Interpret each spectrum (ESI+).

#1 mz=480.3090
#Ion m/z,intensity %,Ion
44.0502,40,C2H6N+
62.0598,9,C2H8NO+
308.2937,4,C20H38NO+ loss of C3H9O6P
339.2905,100,C21H39O3+ loss of C2H8NO4P
Identity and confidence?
C23H47NO7P+; most likely C23H46NO7P as [M+H]+. No structure assigned. Class: Glycerophospholipids.

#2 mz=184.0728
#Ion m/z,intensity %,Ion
59.0505,49,C3H7O+ loss of C2H8NO3P
80.9755,43,
82.9898,49,H4O3P+ loss of C5H11NO
86.0967,100,C5H12N+ loss of H3PO4
96.0676,49,
98.9835,100,H4O4P+ loss of C5H11N
150.0742,43,
Identity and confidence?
Composition C5H15NO4P+; not identified further. Class: Organic phosphoric acids and derivatives. May be an in-source fragment.

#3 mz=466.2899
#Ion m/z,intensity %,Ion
44.0483,10,C2H6N+
104.1057,23,C5H14NO+
184.0730,100,C5H15NO4P+
325.2763,32,C20H37O3+ loss of C2H8NO4P
Best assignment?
Composition C22H45NO7P+; not identified further. Class: Glycerophospholipids.

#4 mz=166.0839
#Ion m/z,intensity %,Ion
77.0386,13,C6H5+ phenyl
79.0535,6,C6H7+ (*c1ccccc1)
91.0550,4,C7H7+ benzyl/tropylium
93.0684,12,C7H9+ (*Cc1ccccc1)
103.0538,55,C8H7+ loss of CH5NO2
120.0800,100,C8H10N+ phenylalanine immonium
Best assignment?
[M+H]+ of C9H11NO2: Phenylalanine, NC(Cc1ccccc1)C(=O)O. Class: Carboxylic acids and derivatives.
Ranked candidates for C9H11NO2 [M+H]+: Phenylalanine, NC(Cc1ccccc1)C(=O)O, p=0.94; not listed, p=0.06

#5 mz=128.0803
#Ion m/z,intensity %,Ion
69.0325,22,C4H5O+ loss of CH5N3
86.0604,100,C4H8NO+ loss of CH2N2
Identity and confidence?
Composition C5H10N3O+; not identified further.
Ranked candidates: 4-guanidinobutanoic acid, NC(N)=NCCCC(=O)O as [M+H-H2O]+, p=0.07; NC1=NCCCC(=O)N1 as [M+H]+ (in silico), p=0.04; not listed, p=0.89

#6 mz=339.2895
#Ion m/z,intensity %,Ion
55.0527,22,C4H7+
57.0331,24,C3H5O+
67.0517,18,
69.0687,100,C5H9+
79.0509,22,
81.0691,22,C6H9+
83.0846,44,C6H11+
93.0697,33,C7H9+
95.0860,43,C7H11+
97.1004,36,C7H13+
Best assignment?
C21H39O3+; most likely C21H40O4 as [M+H-H2O]+. No structure assigned. Class: Glycerolipids.

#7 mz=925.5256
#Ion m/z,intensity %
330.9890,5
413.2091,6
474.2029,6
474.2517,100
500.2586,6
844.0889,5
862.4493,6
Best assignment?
[2M+Na]+ of LPE 16:1, C21H42NO7P. Another ion of the same compound would help confirm this.

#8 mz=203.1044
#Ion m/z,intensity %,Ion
57.0341,7,C3H5O+ loss of C5H10N2O3
83.0615,11,C4H7N2+ loss of C4H8O4
84.0437,100,C4H6NO+ loss of C4H9NO3
130.0501,43,C5H8NO3+ loss of C3H7NO
What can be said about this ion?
Composition C8H15N2O4+; not identified further. Class: Carboxylic acids and derivatives.

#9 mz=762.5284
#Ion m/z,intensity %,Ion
573.4867,7,C37H65O4+ loss of C3H12NO6P
576.5072,4,C33H71NO4P+ loss of C7H6O6
577.4709,14,
577.5146,100,
Which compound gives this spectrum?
Composition C40H77NO10P+; not identified further. Class: Glycerophospholipids.

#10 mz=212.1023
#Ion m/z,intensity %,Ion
83.0602,16,C4H7N2+ loss of C5H7NO3
110.0698,100,C5H8N3+ loss of C4H6O3
Identity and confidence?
C9H14N3O3+; most likely C9H13N3O3 as [M+H]+. No structure assigned. Class: Carboxylic acids and derivatives.

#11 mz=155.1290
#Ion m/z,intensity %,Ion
42.0331,100,C2H4N+ loss of C5H11N3
56.0490,17,C3H6N+ loss of C4H9N3
58.0631,17,C3H8N+ loss of C4H7N3
71.9388,17,
85.0756,34,C4H9N2+ loss of C3H6N2
94.0670,14,
112.0744,17,
112.0863,84,C5H10N3+ loss of C2H5N
Best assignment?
C7H15N4+; most likely C7H14N4 as [M+H]+. No structure assigned.
Ranked candidates for C7H14N4 [M+H]+: 1,3,6,8-tetrazatricyclo[4.3.1.13,8]undecane, C1CN2CN3CN1CN(C2)C3, p=0.26; 2-methyl-1,3,5,7-tetrazatricyclo[3.3.1.13,7]decane, CC1N2CN3CN(C2)CN1C3, p=0.09; CN1CN2CC(=N)CN(C1)C2 (in silico), p=0.04; not listed, p=0.61

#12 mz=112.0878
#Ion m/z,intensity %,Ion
42.0332,5,C2H4N+ loss of C3H6N2
43.0303,8,
70.0643,100,C4H8N+ loss of CH2N2
What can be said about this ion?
Composition C5H10N3+; not identified further. May be an in-source fragment.

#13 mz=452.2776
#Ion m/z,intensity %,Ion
311.2609,100,C19H35O3+ loss of C2H8NO4P
Identity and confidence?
Composition C21H43NO7P+; not identified further. Class: Glycerophospholipids.

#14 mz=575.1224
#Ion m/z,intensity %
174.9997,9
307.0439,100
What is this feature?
Composition C20H24KN8O10+; not identified further. Another ion of the same compound would help confirm this.

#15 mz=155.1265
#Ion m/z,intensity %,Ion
42.0350,100,C2H4N+ loss of C5H11N3
56.0480,7,C3H6N+ loss of C4H9N3
58.0653,79,C3H8N+ loss of C4H7N3
59.0625,19,
70.0643,15,C4H8N+ loss of C3H7N3
71.0671,7,
83.0603,7,C4H7N2+ loss of C3H8N2
85.0782,69,
112.0849,48,C5H10N3+ loss of C2H5N
155.1255,19,
What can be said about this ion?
C7H15N4+; most likely C7H14N4 as [M+H]+. No structure assigned.
Ranked candidates for C7H14N4 [M+H]+: 1,3,6,8-tetrazatricyclo[4.3.1.13,8]undecane, C1CN2CN3CN1CN(C2)C3, p=0.26; 2-methyl-1,3,5,7-tetrazatricyclo[3.3.1.13,7]decane, CC1N2CN3CN(C2)CN1C3, p=0.09; CN1CN2CC(=N)CN(C1)C2 (in silico), p=0.04; not listed, p=0.61

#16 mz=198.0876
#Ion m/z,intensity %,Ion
69.0349,4,C4H5O+ loss of C4H7N3O2
83.0603,14,C4H7N2+ loss of C4H5NO3
85.0277,34,C4H5O2+ loss of C4H7N3O
109.0758,22,C6H9N2+ loss of C2H3NO3
124.0863,100,C6H10N3+ loss of C2H2O3
Identity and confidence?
C8H12N3O3+; most likely C8H11N3O3 as [M+H]+. No structure assigned. Class: Carboxylic acids and derivatives.
Ranked candidates for C8H11N3O3 [M+H]+: 2-formamido-3-(1-methylimidazol-4-yl)propanoic acid, Cn1cnc(CC(NC=O)C(=O)O)c1, p=0.06; 2-formamido-3-(3-methylimidazol-4-yl)propanoic acid, Cn1cncc1CC(NC=O)C(=O)O, p=0.05; not listed, p=0.89

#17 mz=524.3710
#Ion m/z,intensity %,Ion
104.1073,80,C5H14NO+
184.0733,100,
506.3570,13,C26H53NO6P+ loss of H2O
524.3704,37,C26H55NO7P+ (precursor)
Identity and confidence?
Composition C26H55NO7P+; not identified further. Class: Glycerophospholipids.

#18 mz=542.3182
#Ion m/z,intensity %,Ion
86.0968,17,C5H12N+
104.1073,90,C5H14NO+
146.9837,43,C4H4O4P+
184.0770,65,C12H10NO+
337.2756,13,
359.2592,5,
483.2500,100,C23H41NaO7P+ loss of C3H9N
520.3404,15,
What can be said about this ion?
C26H50NNaO7P+; most likely C26H50NO7P as [M+Na]+. No structure assigned. Class: Glycerophospholipids.

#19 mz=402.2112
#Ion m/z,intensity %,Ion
81.0704,6,C6H9+
123.1163,23,C9H15+
145.0481,9,C6H9O4+
162.0764,5,C6H12NO4+
202.1060,100,C9H16NO4+
402.2139,18,C19H32NO8+ (precursor)
Annotation?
C19H32NO8+; most likely C19H31NO8 as [M+H]+. No structure assigned. Class: Carboxylic acids and derivatives.
Ranked candidates for C19H31NO8 [M+H]+: CC1(C)CC(OC(=O)CCC(=O)O)CC(C)(C)N1CCOC(=O)CCC(=O)O (in silico), p=0.22; not listed, p=0.78

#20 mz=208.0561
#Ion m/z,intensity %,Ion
45.0313,50,
46.0660,100,C2H8N+ loss of C6H3NaO4
70.0642,100,C4H8N+ loss of C4H3NaO4
83.0142,50,C4H3O2+ loss of C4H8NNaO2
84.9940,100,
97.0616,50,
126.0234,50,
166.0541,50,
191.0501,50,
192.0460,50,
Annotation?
Composition C8H11NNaO4+; not identified further. Another ion of the same compound would help confirm this.

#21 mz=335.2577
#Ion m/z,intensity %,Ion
55.0173,15,C3H3O+
57.0309,15,
67.0539,23,C5H7+
79.0558,23,C6H7+
81.0690,30,C6H9+
91.0575,15,
93.0683,30,C7H9+
95.0859,100,C7H11+
105.0684,15,C8H9+
135.1133,23,
What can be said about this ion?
Composition C21H35O3+; not identified further. May be an in-source fragment.

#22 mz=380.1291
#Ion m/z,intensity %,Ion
162.0745,3,C6H12NO4+
202.1139,3,
218.0818,39,C12H12NO3+ loss of C4H11NaO5
380.1325,100,C16H23NNaO8+ (precursor)
What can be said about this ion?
C16H23NNaO8+; most likely C16H23NO8 as [M+Na]+. No structure assigned. Class: Organooxygen compounds. Another ion of the same compound would help confirm this.

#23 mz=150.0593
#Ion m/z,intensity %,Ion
56.0491,71,C3H6N+ loss of C2H6O2S
61.0102,100,C2H5S+ loss of C3H7NO2
66.0390,4,
85.0278,4,C4H5O2+ loss of CH7NS
87.0261,7,C4H7S+ loss of CH5NO2
Annotation?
[M+H]+ of C5H11NO2S: Methionine, CSCCC(N)C(=O)O. Class: Carboxylic acids and derivatives.
Ranked candidates for C5H11NO2S [M+H]+: Methionine, CSCCC(N)C(=O)O, p=0.92; not listed, p=0.08

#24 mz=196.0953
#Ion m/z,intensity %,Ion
91.0549,100,C7H7+ loss of C3H7NO3
95.0559,6,
119.0492,25,C8H7O+ loss of C2H7NO2
137.0557,32,
Best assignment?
Composition C10H14NO3+; not identified further. Class: Phenols.

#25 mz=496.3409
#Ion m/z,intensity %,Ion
86.0954,5,C5H12N+
104.1072,85,C5H14NO+
184.0730,100,C5H15NO4P+
478.3284,9,C24H49NO6P+ loss of H2O
496.3373,21,C24H51NO7P+ (precursor)
Annotation?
Composition C24H51NO7P+; not identified further. Class: Glycerophospholipids.

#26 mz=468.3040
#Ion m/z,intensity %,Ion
184.0731,100,C5H15NO4P+
What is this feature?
Composition C22H47NO7P+; not identified further. Class: Glycerophospholipids.

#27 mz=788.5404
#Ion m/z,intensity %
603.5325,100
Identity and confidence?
Composition C42H79NO10P+; not identified further. Class: Glycerophospholipids.

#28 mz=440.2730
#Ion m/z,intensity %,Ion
44.0502,10,C2H6N+
184.0731,100,C5H15NO4P+
299.2480,21,
Best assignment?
Composition C20H43NO7P+; not identified further. Class: Glycerophospholipids.

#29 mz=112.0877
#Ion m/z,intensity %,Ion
42.0340,9,C2H4N+ loss of C3H6N2
43.0302,10,
43.0541,4,C3H7+ loss of C2H3N3
70.0642,100,C4H8N+ loss of CH2N2
What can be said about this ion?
Composition C5H10N3+; not identified further. May be an in-source fragment.

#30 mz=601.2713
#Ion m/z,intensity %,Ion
155.0097,12,
285.2205,5,
317.0706,7,
341.3027,100,C21H41O3+
566.3127,5,
Annotation?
Composition C27H47NaO11P+; not identified further. Another ion of the same compound would help confirm this.

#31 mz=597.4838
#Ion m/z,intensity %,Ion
67.0528,9,
81.0691,15,
95.0818,4,
107.0866,6,C8H11+
109.1006,4,C8H13+
121.1012,12,C9H13+
123.1162,6,C9H15+
135.1166,7,C10H15+
263.2374,3,C18H31O+
597.4891,100,C37H66NaO4+ (precursor)
Annotation?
Composition C37H66NaO4+; not identified further. Another ion of the same compound would help confirm this.

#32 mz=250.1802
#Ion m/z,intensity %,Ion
91.0534,100,C7H7+ loss of C8H17NO2
115.0744,6,C6H11O2+ loss of C9H13N
158.1130,6,
Best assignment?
Composition C15H24NO2+; not identified further.

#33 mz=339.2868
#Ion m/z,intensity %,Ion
43.0542,34,C3H7+
59.0593,51,
67.0609,51,
83.0871,86,C6H11+
95.0846,86,C7H11+
97.0990,51,
107.0838,100,C8H11+
111.0802,34,C7H11O+
121.1012,69,C9H13+
135.1166,34,C10H15+
What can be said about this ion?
Composition C21H39O3+; not identified further.

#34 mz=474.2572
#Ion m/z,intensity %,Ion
120.9641,58,
145.9943,4,
164.0039,41,
311.2597,100,C19H35O3+ loss of C2H7NNaO4P
333.2469,17,
413.2129,6,
431.2204,55,C19H37NaO7P+ loss of C2H5N
474.2590,11,C21H42NNaO7P+ (precursor)
Annotation?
C21H42NNaO7P+; most likely C21H42NO7P as [M+Na]+. No structure assigned. Class: Glycerophospholipids.

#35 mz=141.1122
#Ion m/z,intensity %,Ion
42.0340,100,C2H4N+ loss of C4H9N3
44.0502,10,C2H6N+ loss of C4H7N3
58.0641,11,C3H8N+ loss of C3H5N3
71.0598,7,C3H7N2+ loss of C3H6N2
85.0754,24,C4H9N2+ loss of C2H4N2
112.0876,18,C5H10N3+ loss of CH3N
141.1150,4,C6H13N4+ (precursor)
Annotation?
[M+H]+ of C6H12N4: Methenamine, C1N2CN3CN1CN(C2)C3. Class: Diazinanes.
Ranked candidates for C6H12N4 [M+H]+: Methenamine, C1N2CN3CN1CN(C2)C3, p=0.93; not listed, p=0.07

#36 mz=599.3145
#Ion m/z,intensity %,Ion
155.0103,13,C3H8O5P+
339.2909,100,C21H39O3+
Best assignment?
C27H52O12P+; most likely C27H51O12P as [M+H]+. No structure assigned. Class: Glycerophospholipids.

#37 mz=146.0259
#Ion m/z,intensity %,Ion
57.9862,11,
58.9957,100,C2H3S+ loss of C3H5NO2
86.9894,6,C3H3OS+ loss of C2H5NO
100.0205,55,C4H6NS+ loss of CH2O2
Best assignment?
C5H8NO2S+; most likely C5H7NO2S as [M+H]+. No structure assigned. Class: Carboxylic acids and derivatives.
Ranked candidates for C5H7NO2S [M+H]+: 2-methyl-4,5-dihydro-1,3-thiazole-4-carboxylic acid, CC1=NC(C(=O)O)CS1, p=0.27; 3-methyl-4,5-dihydro-1,3-thiazol-3-ium-4-carboxylic acid, C[N+]1=CSCC1C(=O)[O-], p=0.10; 2-methyl-3H-1,3-thiazole-2-carboxylic acid, CC1(C(=O)O)NC=CS1, p=0.05; 2-methyl-4,5-dihydro-1,3-thiazole-5-carboxylic acid, CC1=NCC(C(=O)O)S1, p=0.03; not listed, p=0.55

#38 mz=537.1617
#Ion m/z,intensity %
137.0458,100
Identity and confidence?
Composition C20H25N8O10+; not identified further. Class: Purine nucleosides.
Ranked candidates for C10H12N4O5 [2M+H]+: Inosine, O=c1nc[nH]c2c1ncn2C1OC(CO)C(O)C1O, p=0.30; not listed, p=0.70
